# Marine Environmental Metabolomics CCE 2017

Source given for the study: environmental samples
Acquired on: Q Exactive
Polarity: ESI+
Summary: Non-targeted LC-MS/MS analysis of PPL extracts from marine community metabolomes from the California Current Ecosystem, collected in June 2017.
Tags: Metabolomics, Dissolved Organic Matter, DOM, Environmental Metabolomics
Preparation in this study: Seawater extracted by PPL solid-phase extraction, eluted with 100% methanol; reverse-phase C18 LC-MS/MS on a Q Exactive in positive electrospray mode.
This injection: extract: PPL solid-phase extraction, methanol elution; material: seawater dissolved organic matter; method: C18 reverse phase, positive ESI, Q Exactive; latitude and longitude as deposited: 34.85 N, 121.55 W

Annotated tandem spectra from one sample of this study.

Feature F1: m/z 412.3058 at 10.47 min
79.0544 29 C6H7+
81.0700 27 C6H9+
91.0543 65 C7H7+
93.0699 27 C7H9+
105.0699 32 C8H9+
107.0854 31 C8H11+
117.0699 58 C9H9+
119.0854 36 C9H11+
121.1011 26 C9H13+
131.0856 48 C10H11+
133.1012 59 C10H13+
143.0856 30 C11H11+
157.1012 37 C12H13+
159.1171 31 C12H15+
161.0962 100 C11H13O+
183.1169 42 C14H15+
201.1271 31 C14H17O+
371.1632 31
Annotation?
Ion formula C23H42NO5+; adduct and structure open. Confidence 0.97.

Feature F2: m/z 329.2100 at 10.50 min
79.0545 41 C6H7+
81.0701 81 C6H9+
91.0542 53 C7H7+
93.0700 46 C7H9+
105.0699 70 C8H9+
107.0856 41 C8H11+
117.0698 48 C9H9+
119.0856 100 C9H11+
129.0698 36 C10H9+
131.0856 63 C10H11+
133.1012 40 C10H13+
143.0854 39 C11H11+
145.1011 38
149.0963 51 C10H13O+
161.0961 65 C11H13O+
213.1276 36 C15H17O+
297.1843 54
329.2109 92 precursor
Identity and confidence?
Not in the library, but it fragments like 9-hydroxy-1,4a-dimethyl-7-propan-2-yl-2,3,4,9,10,10a-hexahydrophenanthrene-1-carboxylic acid (CC(C)c1ccc2c(c1)C(O)CC1C(C)(C(=O)O)CCCC21C) offset by +12.0000 = +C. Ion C21H29O3+, neutral C21H28O3. Treat the relationship as a lead only.

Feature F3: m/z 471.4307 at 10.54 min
81.0701 10 C6H9+
93.0700 5 C7H9+
95.0854 7 C7H11+
107.0856 5 C8H11+
109.1013 6 C8H13+
112.9998 10
114.0914 46 C6H12NO+
131.0859 4 C10H11+
131.1179 41 C6H15N2O+
135.1171 5 C10H15+
143.1176 5 C7H15N2O+
149.1322 4 C11H17+
199.1808 4 C11H23N2O+
267.2115 6
285.2208 4 C20H29O+
359.2585 8
403.3687 18 C26H47N2O+ (loss of C5H8)
471.4308 100 precursor
Identity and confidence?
Likely formula C31H54N2O ([M+H]+, ion C31H55N2O+). Confidence 0.94.
Possible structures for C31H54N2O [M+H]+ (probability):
- CC(=O)NCCCCN(CC=C(C)C)CC=C(C)CCC=C(C)CCC=C(C)CCC=C(C)C (in silico) 0.10
- none of these 0.90

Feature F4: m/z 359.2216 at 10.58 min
79.0545 16 C6H7+
81.0701 25 C6H9+
91.0538 29 C7H7+
93.0699 16 C7H9+
117.0699 21 C9H9+
119.0854 29 C9H11+
121.1015 16 C9H13+
131.0856 28 C10H11+
145.1014 21
147.0805 18 C10H11O+
157.1010 17 C12H13+
159.1168 19 C12H15+
183.1170 17 C14H15+
185.0963 14 C13H13O+
243.1383 16 C16H19O2+
267.1740 16 C19H23O+ (loss of C3H8O3)
327.1946 28 C21H27O3+ (loss of CH4O)
359.2212 100 precursor
Best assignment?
Ion formula C22H31O4+; adduct and structure open. Confidence 1.00.
Possible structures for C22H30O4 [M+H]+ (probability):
- Canrenoic acid, CC12CCC(=O)C=C1C=CC1C2CCC2(C)C1CCC2(O)CCC(=O)O 0.16
- none of these 0.84

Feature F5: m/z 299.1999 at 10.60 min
81.0699 26 C6H9+
91.0543 32 C7H7+
93.0699 32 C7H9+
95.0856 26 C7H11+
105.0700 31 C8H9+
117.0700 31 C9H9+
119.0857 34 C9H11+
121.1011 22 C9H13+
129.0696 33 C10H9+
131.0858 34 C10H11+
133.1013 26 C10H13+
143.0854 34 C11H11+
145.1013 23
157.1014 35 C12H13+
169.1016 19 C13H13+
171.1172 25 C13H15+
281.1882 25
299.1995 100 precursor
Which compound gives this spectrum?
Ion formula C20H27O2+; adduct and structure open. Confidence 1.00.

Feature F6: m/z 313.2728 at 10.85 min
79.0543 1 C6H7+
81.0700 14 C6H9+
83.0856 12 C6H11+
85.1013 22 C6H13+
89.0598 4
93.0701 2 C7H9+
95.0855 24 C7H11+
97.1012 7 C7H13+
103.0754 3 C5H11O2+
109.1012 14 C8H13+
111.1168 2 C8H15+
123.1167 7 C9H15+
137.1326 3 C10H17+
143.0856 1
239.2372 4 C16H31O+ (loss of C3H6O2)
257.2473 7 C16H33O2+ (loss of C3H4O)
281.1896 1
313.2730 100 precursor
What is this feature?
Ion formula C19H37O3+; adduct and structure open. Confidence 1.00.

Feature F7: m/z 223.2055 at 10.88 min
81.0700 5 C6H9+
83.0492 2 C5H7O+
83.0856 5 C6H11+
85.1010 4 C6H13+
93.0701 2 C7H9+
95.0854 5 C7H11+
97.0647 4 C6H9O+
107.0856 6 C8H11+
109.1013 5 C8H13+
111.0805 4 C7H11O+
121.1011 7 C9H13+
125.0961 16 C8H13O+ (loss of C7H14)
135.1166 2 C10H15+ (loss of C5H12O)
149.0963 2
153.1276 7 C10H17O+ (loss of C5H10)
163.1117 5
167.1434 2 C11H19O+ (loss of C4H8)
223.2058 100 precursor
Identity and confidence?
Likely formula C15H26O ([M+H]+, ion C15H27O+). Confidence 0.87.

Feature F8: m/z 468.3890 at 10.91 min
81.0703 2
85.1014 18 C6H13+
89.0598 100
95.0857 3
97.1011 2
98.9844 4
117.0914 3
133.0859 52
155.0106 7
177.1123 16
195.1221 4
257.2478 7 C16H33O2+
283.1749 13 C12H27O7+
301.2722 4
313.2728 4
314.2759 19
447.3491 5
451.3617 20 C24H51O7+ (loss of NH3)
What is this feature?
Likely formula C24H50O7 ([M+NH4]+, ion C24H54NO7+). Class: Organooxygen compounds. Confidence 0.93.
Possible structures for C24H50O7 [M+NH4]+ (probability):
- Hexaethylene glycol monododecyl ether, CCCCCCCCCCCCOCCOCCOCCOCCOCCOCCO 0.46
- none of these 0.54

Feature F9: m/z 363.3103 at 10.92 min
85.1013 17 C6H13+
87.0263 2
89.0598 100
97.1012 3
107.0704 7 C4H11O3+
129.0369 3
133.0860 38
151.0966 7 C6H15O4+
177.1123 7
195.1228 19 C8H19O5+
363.3102 7 precursor
What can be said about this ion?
Ion formula C20H43O5+; adduct and structure open. Class: Organooxygen compounds. Confidence 1.00.

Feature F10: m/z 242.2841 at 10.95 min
77.9464 1
85.1013 11 C6H13+
128.0332 1
242.2844 100 precursor
Which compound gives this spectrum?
Ion formula C16H36N+; adduct and structure open. Confidence 1.00.

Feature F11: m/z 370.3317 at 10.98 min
88.0758 47 C4H10NO+
106.0863 100 C4H12NO2+
309.2780 15 C20H37O2+ (loss of C2H7NO)
325.3304 2
352.3214 4
370.3336 15 precursor
Identity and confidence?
[M+H]+ of FA 18:1 amide of diethanolamine, C22H43NO3. Confidence 0.92.

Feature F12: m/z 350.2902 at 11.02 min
85.1013 18 C6H13+
87.0442 6 C4H7O2+
89.0597 54
103.0389 3
103.0753 6 C5H11O2+
107.0703 9 C4H11O3+
117.0546 100 C5H9O3+
119.0705 5 C5H11O3+
133.0859 11
147.0652 2
151.0965 67 C6H15O4+
179.0914 21 C7H15O5+
333.2626 4 C18H37O5+ (loss of NH3)
333.3007 6
Identity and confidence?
Likely formula C18H36O5 ([M+NH4]+, ion C18H40NO5+). Confidence 0.97.
Possible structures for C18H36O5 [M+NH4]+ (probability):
- CCCCCCCCCCCOCCOCCOCC(=O)OC (in silico) 0.08
- CCCCCCCCCCCOCCOCCOCCOC=O (in silico) 0.04
- none of these 0.88

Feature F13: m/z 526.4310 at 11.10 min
85.1013 16 C6H13+
87.0444 2
89.0598 100
97.1015 2
111.1173 3
117.0911 3
133.0860 54
177.1117 15
221.1385 3
227.2008 2
227.2363 2
271.2628 3
283.1766 3
315.2899 3
327.1997 11
509.4067 16 C27H57O8+ (loss of NH3)
Annotation?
Likely formula C27H56O8 ([M+NH4]+, ion C27H60NO8+). Confidence 0.96.
Possible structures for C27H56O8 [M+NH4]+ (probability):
- CCCCCCCCCCCCCOCCOCCOCCOCCOCCOCCOCCO 0.19
- CCCCCCCCCCCC(C)OCCOCCOCCOCCOCCOCCOCCO (in silico) 0.10
- none of these 0.71

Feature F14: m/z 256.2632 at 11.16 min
85.1015 1 C6H13+
88.0758 10 C4H10NO+
89.0597 1
93.0699 1 C7H9+
102.0915 6 C5H12NO+
106.0651 2
116.1069 1 C6H14NO+
118.1013 1
120.0803 1
133.0859 1
163.1479 1
212.1432 3
226.1586 2
239.1482 1
254.1906 4
256.2634 100 precursor
What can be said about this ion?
Likely formula C16H33NO ([M+H]+, ion C16H34NO+). Confidence 0.91.
Possible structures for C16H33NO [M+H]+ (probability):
- Palmitamide, CCCCCCCCCCCCCCCC(N)=O 0.26
- none of these 0.74

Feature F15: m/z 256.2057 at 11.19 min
79.0544 9 C6H7+
93.0699 24 C7H9+
95.0855 4 C7H11+
106.0652 50 C7H8N+
107.0855 29 C8H11+
120.0809 10 C8H10N+
121.1012 31 C9H13+
135.1169 5 C10H15+
148.1123 6 C10H14N+
163.1482 37 C12H19+ (loss of C6H7N)
172.1125 6 C12H14N+ (loss of C6H12)
184.1122 5 C13H14N+ (loss of C5H12)
186.1276 7 C13H16N+ (loss of C5H10)
198.1276 3 C14H16N+ (loss of C4H10)
200.1433 9 C14H18N+ (loss of C4H8)
214.1598 6 C15H20N+ (loss of C3H6)
228.1750 5 C16H22N+ (loss of C2H4)
256.2058 100 precursor
Best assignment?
Ion formula C18H26N+; adduct and structure open. Confidence 1.00.

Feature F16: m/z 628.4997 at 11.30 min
85.1014 18 C6H13+
87.0442 7 C4H7O2+
89.0598 100 C4H9O2+
97.1012 7 C7H13+
107.0702 2 C4H11O3+
111.1168 3 C8H15+
117.0911 8 C6H13O2+
133.0860 63 C6H13O3+
177.1124 20 C8H17O4+
285.2768 6
329.3053 7 C20H41O3+
415.2507 2
447.3480 2
611.4741 10 C32H67O10+ (loss of NH3)
628.5032 2 precursor
What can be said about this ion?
Level 3: related to the [M+NH4]+ ion of Polidocanol, CCCCCCCCCCCCOCCOCCOCCOCCOCCOCCOCCOCCOCCO, with +C2H4 (+28.0313 Da). Likely C32H66O10, observed as [M+NH4]+. Most simply C2H4 more (chain two carbons longer, or two methyls), position undetermined. The formula is firmer than the structure.

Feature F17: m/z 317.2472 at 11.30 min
81.0701 31 C6H9+
91.0543 21 C7H7+
93.0700 24 C7H9+
95.0856 24 C7H11+
105.0698 21 C8H9+
107.0857 17 C8H11+
109.1014 19 C8H13+
119.0855 28 C9H11+
121.1013 29 C9H13+
131.0856 21 C10H11+
133.1012 29 C10H13+
135.1168 22 C10H15+
147.1169 25 C11H15+
161.1326 30 C12H17+
175.1481 23 C13H19+
267.2108 21 C20H27+ (loss of CH6O2)
285.2209 25 C20H29O+ (loss of CH4O)
317.2473 100 precursor
Which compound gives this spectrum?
Ion formula C21H33O2+; adduct and structure open. Confidence 1.00.

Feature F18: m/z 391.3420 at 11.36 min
85.1013 15 C6H13+
89.0598 100
107.0705 7 C4H11O3+
133.0861 35
149.0235 24
151.0967 8 C6H15O4+
177.1126 7
195.1231 19 C8H19O5+
391.3418 4 precursor
Which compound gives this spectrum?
Ion formula C22H47O5+; adduct and structure open. Confidence 1.00.

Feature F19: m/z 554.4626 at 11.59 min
85.1014 15 C6H13+
89.0598 100
97.1012 3
111.1171 4 C8H15+
117.0915 3
133.0859 49
177.1120 12
224.8474 3
299.2952 4 C19H39O2+
327.2026 4 C14H31O8+
357.0905 3
388.4448 3
507.6500 3
537.4346 6 C29H61O8+ (loss of NH3)
Which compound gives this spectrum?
Likely formula C29H60O8 ([M+NH4]+, ion C29H64NO8+). Confidence 0.97.
Possible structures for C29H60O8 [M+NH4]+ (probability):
- CCCCCCCCCCCCCCCOCCOCCOCCOCCOCCOCCOCCO 0.48
- none of these 0.52

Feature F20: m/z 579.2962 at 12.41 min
407.2245 12
421.2383 13
422.2470 11
475.2144 3
476.2221 4 C32H30NO3+
477.2295 9 C30H29N4O2+
504.2514 6
508.2842 4 C34H38NO3+ (loss of CHN3O)
521.2514 2
536.2744 5
547.2710 4 C34H35N4O3+ (loss of CH4O)
564.2731 91 C34H36N4O4+•
579.2971 100 precursor
What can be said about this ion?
Likely formula C35H38N4O4 ([M+H]+, ion C35H39N4O4+). Class: Tetrapyrroles and derivatives. Confidence 0.95.
Possible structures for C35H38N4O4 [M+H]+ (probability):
- CCC1=C(C)C2=NC1=CC1=C(C)C3=C(O)CC(=C4NC(=C(C)C5=NC(=C2)C(C(C)=O)=C5C)C(C)C4CCC(=O)OC)C3=N1 0.13
- CCC(O)=C1C2=NC(=C1C)C=C1NC(=C3CC(=O)C4=C(C)C(=CC5=NC(=C2)C(C)=C5CC)N=C34)C(CCC(=O)OC)C1C 0.06
- none of these 0.81
